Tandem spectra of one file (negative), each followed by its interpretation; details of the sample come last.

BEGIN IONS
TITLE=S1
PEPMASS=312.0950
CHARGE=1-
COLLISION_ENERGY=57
134.047 100 C5H4N5-
107.036 9 C4H3N4-
86.033 4
64.958 4
END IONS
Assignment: Composition C11H14N5O6-; not identified further. Retention time: 4.7 min.

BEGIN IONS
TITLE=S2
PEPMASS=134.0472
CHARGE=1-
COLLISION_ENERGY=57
134.047 100 C5H4N5- (precursor)
107.036 31 C4H3N4- (HCN lost)
92.025 42 C4H2N3- (CH2N2 lost)
65.014 9 C3HN2- (C2H3N3 lost)
54.992 3
END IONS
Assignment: Composition C5H4N5-; not identified further. Likely class: Imidazopyrimidines. Retention time: 4.7 min.

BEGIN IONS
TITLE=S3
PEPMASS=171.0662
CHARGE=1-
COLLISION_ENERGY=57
171.066 20 C8H11O4- (precursor)
135.031 6
130.995 3
127.076 100 C7H11O2- (CO2 lost)
127.050 3
126.881 16
99.926 4
92.996 5
END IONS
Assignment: C8H11O4-; most likely C8H12O4 as [M-H]-. No structure assigned. Retention time: 4.8 min.
Ranked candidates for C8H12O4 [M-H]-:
1,4-Cyclohexanedicarboxylic acid, O=C(O)C1CCC(C(=O)O)CC1, p=0.30
1,3-Cyclohexanedicarboxylic acid, O=C(O)C1CCCC(C(=O)O)C1, p=0.06
cyclohexane-1,1-dicarboxylic acid, O=C(O)C1(C(=O)O)CCCCC1, p=0.05
1,2-Cyclohexanedicarboxylic acid, O=C(O)C1CCCCC1C(=O)O, p=0.04
something else, p=0.55

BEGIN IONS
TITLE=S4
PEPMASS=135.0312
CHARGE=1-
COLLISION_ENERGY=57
135.031 82 C5H3N4O- (precursor)
92.025 100 C4H2N3- (HNCO lost)
66.010 6
65.014 15 C3HN2- (C2H2N2O lost)
END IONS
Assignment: Composition C5H3N4O-; not identified further. Likely class: Imidazopyrimidines. Retention time: 4.8 min.

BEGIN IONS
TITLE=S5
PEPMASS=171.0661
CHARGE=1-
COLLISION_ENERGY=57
171.066 19 C8H11O4- (precursor)
151.001 5
142.993 5
135.031 21
127.076 100 C7H11O2- (CO2 lost)
126.881 16
108.021 4
104.995 6
92.995 7
68.960 3
END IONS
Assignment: C8H11O4-; most likely C8H12O4 as [M-H]-. No structure assigned. Retention time: 4.8 min.
Ranked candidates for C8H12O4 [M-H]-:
1,4-Cyclohexanedicarboxylic acid, O=C(O)C1CCC(C(=O)O)CC1, p=0.30
1,3-Cyclohexanedicarboxylic acid, O=C(O)C1CCCC(C(=O)O)C1, p=0.06
cyclohexane-1,1-dicarboxylic acid, O=C(O)C1(C(=O)O)CCCCC1, p=0.05
1,2-Cyclohexanedicarboxylic acid, O=C(O)C1CCCCC1C(=O)O, p=0.04
something else, p=0.55

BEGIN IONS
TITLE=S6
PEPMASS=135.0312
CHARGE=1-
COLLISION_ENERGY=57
135.031 79 C5H3N4O- (precursor)
133.016 3
92.025 100 C4H2N3- (HNCO lost)
66.010 6
65.014 18 C3HN2- (C2H2N2O lost)
END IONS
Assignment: Composition C5H3N4O-; not identified further. Likely class: Imidazopyrimidines. Retention time: 4.9 min.

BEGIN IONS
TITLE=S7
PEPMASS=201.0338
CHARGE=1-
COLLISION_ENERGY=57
180.992 31
171.217 19
167.046 100 C7H7N2O3- (H2S lost)
123.056 88 C6H7N2O- (CH2O2S lost)
111.029 40
104.996 19
74.025 56 C2H4NO2-
END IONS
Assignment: Composition C7H9N2O3S-; not identified further. Likely class: Carboxylic acids and derivatives. Retention time: 5.0 min.

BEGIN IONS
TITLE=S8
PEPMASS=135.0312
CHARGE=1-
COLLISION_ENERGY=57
135.031 80 C5H3N4O- (precursor)
92.025 100 C4H2N3- (HNCO lost)
66.010 6
65.014 20 C3HN2- (C2H2N2O lost)
END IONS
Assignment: Composition C5H3N4O-; not identified further. Likely class: Imidazopyrimidines. Retention time: 5.0 min.

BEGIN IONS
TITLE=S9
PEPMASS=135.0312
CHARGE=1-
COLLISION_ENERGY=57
135.031 82 C5H3N4O- (precursor)
92.025 100 C4H2N3- (HNCO lost)
82.073 4
66.010 5
65.014 14 C3HN2- (C2H2N2O lost)
61.073 4
50.006 3
END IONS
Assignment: Composition C5H3N4O-; not identified further. Likely class: Imidazopyrimidines. Retention time: 5.1 min.

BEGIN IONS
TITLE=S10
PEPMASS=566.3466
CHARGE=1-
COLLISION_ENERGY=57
506.325 84 C25H49NO7P- (C2H4O2 lost)
281.249 100 C18H33O2-
199.093 4
87.008 4 C3H3O3-
78.959 8 O3P-
END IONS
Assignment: lysophosphatidylcholine; LPC 18:1; C26H52NO7P; [M+HCOO]-. The chain is known only by its carbons and double bonds. Retention time: 5.1 min.

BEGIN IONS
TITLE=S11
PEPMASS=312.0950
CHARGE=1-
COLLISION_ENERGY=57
166.958 5
134.047 100 C5H4N5-
107.037 6 C4H3N4-
83.997 6
END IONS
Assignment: Composition C11H14N5O6-; not identified further. Retention time: 5.2 min.

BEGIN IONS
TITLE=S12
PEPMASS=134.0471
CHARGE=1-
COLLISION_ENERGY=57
134.047 100 C5H4N5- (precursor)
132.167 7
107.036 36 C4H3N4- (HCN lost)
92.026 11 C4H2N3- (CH2N2 lost)
END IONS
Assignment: Composition C5H4N5-; not identified further. Retention time: 5.2 min.

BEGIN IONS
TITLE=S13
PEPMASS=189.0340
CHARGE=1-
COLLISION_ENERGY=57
189.034 24 C6H9N2O3S- (precursor)
155.046 100 C6H7N2O3- (H2S lost)
144.959 26
143.046 70 C5H7N2O3- (CH2S lost)
111.057 21 C5H7N2O- (CH2O2S lost)
108.126 11
100.953 37
99.056 30 C4H7N2O- (C2H2O2S lost)
74.025 98 C2H4NO2-
END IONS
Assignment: C6H9N2O3S-; most likely C6H10N2O3S as [M-H]-. No structure assigned. Likely class: Carboxylic acids and derivatives. Retention time: 5.2 min.
Ranked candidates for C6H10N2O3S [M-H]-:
2-[[(4R)-1,3-thiazolidine-4-carbonyl]amino]acetic acid, O=C(O)CNC(=O)C1CSCN1 (in silico), p=0.23
something else, p=0.77

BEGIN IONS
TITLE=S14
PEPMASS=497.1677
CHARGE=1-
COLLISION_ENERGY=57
497.167 100 C24H33O7S2- (precursor)
268.785 5
172.990 7 C6H5O4S-
171.983 62 C6H4O4S-•
108.022 41 C6H4O2-•
98.002 6
93.035 21 C6H5O-
79.957 21
52.978 4
END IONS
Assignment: C24H33O7S2-; most likely C24H34O7S2 as [M-H]-. No structure assigned. Retention time: 5.2 min.
Ranked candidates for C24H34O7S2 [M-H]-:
4-dodecyl-2-(4-sulfophenoxy)benzenesulfonic acid, CCCCCCCCCCCCc1ccc(S(=O)(=O)O)c(Oc2ccc(S(=O)(=O)O)cc2)c1, p=0.22
2-dodecyl-4-(4-sulfophenoxy)benzenesulfonic acid, CCCCCCCCCCCCc1cc(Oc2ccc(S(=O)(=O)O)cc2)ccc1S(=O)(=O)O, p=0.07
2-dodecyl-6-(4-sulfophenoxy)benzenesulfonic acid, CCCCCCCCCCCCc1cccc(Oc2ccc(S(=O)(=O)O)cc2)c1S(=O)(=O)O, p=0.07
2-dodecyl-3-(2-sulfophenoxy)benzenesulfonic acid, CCCCCCCCCCCCc1c(Oc2ccccc2S(=O)(=O)O)cccc1S(=O)(=O)O, p=0.05
5-dodecyl-2-(4-sulfophenoxy)benzenesulfonic acid, CCCCCCCCCCCCc1ccc(Oc2ccc(S(=O)(=O)O)cc2)c(S(=O)(=O)O)c1, p=0.04
something else, p=0.55

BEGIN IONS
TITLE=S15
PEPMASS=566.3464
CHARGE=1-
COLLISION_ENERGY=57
506.325 100 C25H49NO7P- (C2H4O2 lost)
281.249 62 C18H33O2-
216.793 19
78.959 22 O3P-
END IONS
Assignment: C27H53NO9P-; most likely C26H52NO7P as [M+HCOO]-. No structure assigned. Likely class: Glycerophospholipids. Retention time: 5.3 min.

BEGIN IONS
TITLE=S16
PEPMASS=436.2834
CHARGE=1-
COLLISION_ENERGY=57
436.284 69 C21H43NO6P- (precursor)
239.238 9 C16H31O-
196.038 8 C5H11NO5P-
152.996 3
140.012 11 C2H7NO4P-
78.959 100 O3P-
END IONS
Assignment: C21H43NO6P-; most likely C21H44NO6P as [M-H]-. No structure assigned. Retention time: 5.3 min.

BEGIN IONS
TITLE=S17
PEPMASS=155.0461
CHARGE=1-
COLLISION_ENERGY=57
155.046 20 C6H7N2O3- (precursor)
111.056 24 C5H7N2O- (CO2 lost)
96.033 18 C4H4N2O-•
87.009 100 C3H3O3- (C3H4N2 lost)
70.030 40 C3H4NO- (C3H3NO2 lost)
END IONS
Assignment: Composition C6H7N2O3-; not identified further. Retention time: 5.3 min.

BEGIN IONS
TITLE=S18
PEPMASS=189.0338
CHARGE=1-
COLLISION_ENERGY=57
189.034 23 C6H9N2O3S- (precursor)
155.046 100 C6H7N2O3- (H2S lost)
144.959 4
143.046 65 C5H7N2O3- (CH2S lost)
111.056 19 C5H7N2O- (CH2O2S lost)
100.953 4
99.056 19 C4H7N2O- (C2H2O2S lost)
96.033 11 C4H4N2O-•
74.025 71 C2H4NO2-
70.030 9 C3H4NO-
END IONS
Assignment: Composition C6H9N2O3S-; not identified further. Retention time: 5.3 min.

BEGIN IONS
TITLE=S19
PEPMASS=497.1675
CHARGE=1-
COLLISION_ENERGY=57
497.167 100 C24H33O7S2- (precursor)
417.211 4 C24H33O4S- (SO3 lost)
289.053 4 C15H13O4S-
172.991 10 C6H5O4S-
171.984 73 C6H4O4S-•
124.838 3
108.022 57 C6H4O2-•
93.035 30 C6H5O-
79.957 32
62.983 3
END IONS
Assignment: C24H33O7S2-; most likely C24H34O7S2 as [M-H]-. No structure assigned. Likely class: Benzene and substituted derivatives. Retention time: 5.3 min.
Ranked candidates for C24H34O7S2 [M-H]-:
4-dodecyl-2-(4-sulfophenoxy)benzenesulfonic acid, CCCCCCCCCCCCc1ccc(S(=O)(=O)O)c(Oc2ccc(S(=O)(=O)O)cc2)c1, p=0.22
2-dodecyl-4-(4-sulfophenoxy)benzenesulfonic acid, CCCCCCCCCCCCc1cc(Oc2ccc(S(=O)(=O)O)cc2)ccc1S(=O)(=O)O, p=0.07
2-dodecyl-6-(4-sulfophenoxy)benzenesulfonic acid, CCCCCCCCCCCCc1cccc(Oc2ccc(S(=O)(=O)O)cc2)c1S(=O)(=O)O, p=0.07
2-dodecyl-3-(2-sulfophenoxy)benzenesulfonic acid, CCCCCCCCCCCCc1c(Oc2ccccc2S(=O)(=O)O)cccc1S(=O)(=O)O, p=0.05
5-dodecyl-2-(4-sulfophenoxy)benzenesulfonic acid, CCCCCCCCCCCCc1ccc(Oc2ccc(S(=O)(=O)O)cc2)c(S(=O)(=O)O)c1, p=0.04
something else, p=0.55

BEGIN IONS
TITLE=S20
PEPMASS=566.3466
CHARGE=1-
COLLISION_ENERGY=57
506.325 100 C25H49NO7P- (C2H4O2 lost)
281.248 87 C18H33O2-
224.069 5 C7H15NO5P-
78.959 31 O3P-
END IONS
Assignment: LPC 18:1, C26H52NO7P, [M+HCOO]-; lysophosphatidylcholine by its class-specific fragments. Double-bond position and branching are not determined. Retention time: 5.4 min.

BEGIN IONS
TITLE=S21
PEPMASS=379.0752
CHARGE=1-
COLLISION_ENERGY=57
376.733 21
292.922 20
269.189 19
189.034 100 C6H9N2O3S-
172.979 26 C5H3NO4S-•
155.046 46 C6H7N2O3-
74.025 43 C2H4NO2-
56.974 18
END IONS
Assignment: Composition C12H19N4O6S2-; not identified further. Likely class: Carboxylic acids and derivatives. This ion alone may not settle the call. Retention time: 5.4 min.

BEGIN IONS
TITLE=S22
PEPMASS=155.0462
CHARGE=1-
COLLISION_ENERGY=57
155.046 26 C6H7N2O3- (precursor)
111.056 62 C5H7N2O- (CO2 lost)
109.041 32 C5H5N2O- (CH2O2 lost)
104.851 10
96.033 35 C4H4N2O-•
94.030 11 C5H4NO- (CH3NO2 lost)
93.046 14 C5H5N2- (CH2O3 lost)
87.009 61 C3H3O3- (C3H4N2 lost)
70.030 100 C3H4NO- (C3H3NO2 lost)
64.920 10
END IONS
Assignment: Composition C6H7N2O3-; not identified further. Retention time: 5.4 min.

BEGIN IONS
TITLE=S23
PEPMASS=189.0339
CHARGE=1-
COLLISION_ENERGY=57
189.034 23 C6H9N2O3S- (precursor)
155.046 100 C6H7N2O3- (H2S lost)
143.046 69 C5H7N2O3- (CH2S lost)
111.056 21 C5H7N2O- (CH2O2S lost)
99.056 23 C4H7N2O- (C2H2O2S lost)
96.033 12 C4H4N2O-•
74.025 84 C2H4NO2-
70.030 9 C3H4NO-
END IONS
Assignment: Composition C6H9N2O3S-; not identified further. Likely class: Carboxylic acids and derivatives. Retention time: 5.4 min.

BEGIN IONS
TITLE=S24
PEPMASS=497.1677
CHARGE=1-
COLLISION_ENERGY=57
497.167 100 C24H33O7S2- (precursor)
422.470 4
417.211 5 C24H33O4S- (SO3 lost)
201.864 4
172.991 5 C6H5O4S-
171.984 57 C6H4O4S-•
149.827 4
120.050 3
108.022 36 C6H4O2-•
93.035 19 C6H5O-
79.957 18
END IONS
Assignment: C24H33O7S2-; most likely C24H34O7S2 as [M-H]-. No structure assigned. Likely class: Benzene and substituted derivatives. Retention time: 5.4 min.
Ranked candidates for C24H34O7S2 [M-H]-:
4-dodecyl-2-(4-sulfophenoxy)benzenesulfonic acid, CCCCCCCCCCCCc1ccc(S(=O)(=O)O)c(Oc2ccc(S(=O)(=O)O)cc2)c1, p=0.22
2-dodecyl-4-(4-sulfophenoxy)benzenesulfonic acid, CCCCCCCCCCCCc1cc(Oc2ccc(S(=O)(=O)O)cc2)ccc1S(=O)(=O)O, p=0.07
2-dodecyl-6-(4-sulfophenoxy)benzenesulfonic acid, CCCCCCCCCCCCc1cccc(Oc2ccc(S(=O)(=O)O)cc2)c1S(=O)(=O)O, p=0.07
2-dodecyl-3-(2-sulfophenoxy)benzenesulfonic acid, CCCCCCCCCCCCc1c(Oc2ccccc2S(=O)(=O)O)cccc1S(=O)(=O)O, p=0.05
5-dodecyl-2-(4-sulfophenoxy)benzenesulfonic acid, CCCCCCCCCCCCc1ccc(Oc2ccc(S(=O)(=O)O)cc2)c(S(=O)(=O)O)c1, p=0.04
something else, p=0.55

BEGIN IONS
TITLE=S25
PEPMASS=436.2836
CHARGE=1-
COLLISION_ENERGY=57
436.284 81 C21H43NO6P- (precursor)
239.238 13 C16H31O-
196.038 6 C5H11NO5P-
145.131 3
140.012 18 C2H7NO4P-
78.959 100 O3P-
END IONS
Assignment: C21H43NO6P-; most likely C21H44NO6P as [M-H]-. No structure assigned. Retention time: 5.4 min.

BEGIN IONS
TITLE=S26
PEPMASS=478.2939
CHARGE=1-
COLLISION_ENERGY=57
478.294 76 C23H45NO7P- (precursor)
353.887 6
281.249 100 C18H33O2-
140.012 6 C2H7NO4P-
78.959 44 O3P-
56.084 5
END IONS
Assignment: Lipid: LPE 18:1 (C23H46NO7P, [M-H]-). Retention time: 5.5 min.

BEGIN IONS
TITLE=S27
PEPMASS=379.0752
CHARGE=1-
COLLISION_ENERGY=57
373.869 4
189.034 100 C6H9N2O3S-
155.046 48 C6H7N2O3-
143.046 25 C5H7N2O3-
111.056 9 C5H7N2O-
99.056 6 C4H7N2O-
74.025 31 C2H4NO2-
END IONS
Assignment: Composition C12H19N4O6S2-; not identified further. Retention time: 5.5 min.

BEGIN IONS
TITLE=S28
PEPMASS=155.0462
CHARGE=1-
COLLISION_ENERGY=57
155.046 40 C6H7N2O3- (precursor)
118.035 7
111.056 60 C5H7N2O- (CO2 lost)
109.040 36 C5H5N2O- (CH2O2 lost)
96.969 8
96.033 39 C4H4N2O-•
94.030 11 C5H4NO- (CH3NO2 lost)
93.046 19 C5H5N2- (CH2O3 lost)
87.009 16 C3H3O3- (C3H4N2 lost)
70.030 100 C3H4NO- (C3H3NO2 lost)
69.101 7
60.956 8
END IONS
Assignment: Composition C6H7N2O3-; not identified further. Retention time: 5.5 min.

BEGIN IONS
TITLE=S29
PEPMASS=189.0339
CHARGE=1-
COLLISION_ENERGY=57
189.034 25 C6H9N2O3S- (precursor)
155.046 100 C6H7N2O3- (H2S lost)
143.046 67 C5H7N2O3- (CH2S lost)
111.056 22 C5H7N2O- (CH2O2S lost)
99.056 21 C4H7N2O- (C2H2O2S lost)
96.033 11 C4H4N2O-•
74.025 78 C2H4NO2-
70.030 8 C3H4NO-
END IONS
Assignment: Composition C6H9N2O3S-; not identified further. Likely class: Carboxylic acids and derivatives. Retention time: 5.5 min.

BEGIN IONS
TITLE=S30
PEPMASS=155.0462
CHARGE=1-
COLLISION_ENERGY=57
128.981 14
114.031 75
97.004 100 C3HN2O2- (C3H6O lost)
71.025 17 C2H3N2O- (C4H4O2 lost)
END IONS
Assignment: Composition C6H7N2O3-; not identified further. Retention time: 5.6 min.

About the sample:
Species: Homo sapiens; Rickettsia parkeri
Mass spectrometer: Thermo Q Exactive HF hybrid Orbitrap
Study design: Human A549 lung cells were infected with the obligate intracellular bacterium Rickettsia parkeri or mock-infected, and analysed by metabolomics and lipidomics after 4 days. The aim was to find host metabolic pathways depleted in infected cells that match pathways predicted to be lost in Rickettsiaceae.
Strain: A549
Time: 4 days
Treatment: Rickettsia parkeri infection
Material: A549 cells
This injection: genotype: Rickettsia parkeri & human
Data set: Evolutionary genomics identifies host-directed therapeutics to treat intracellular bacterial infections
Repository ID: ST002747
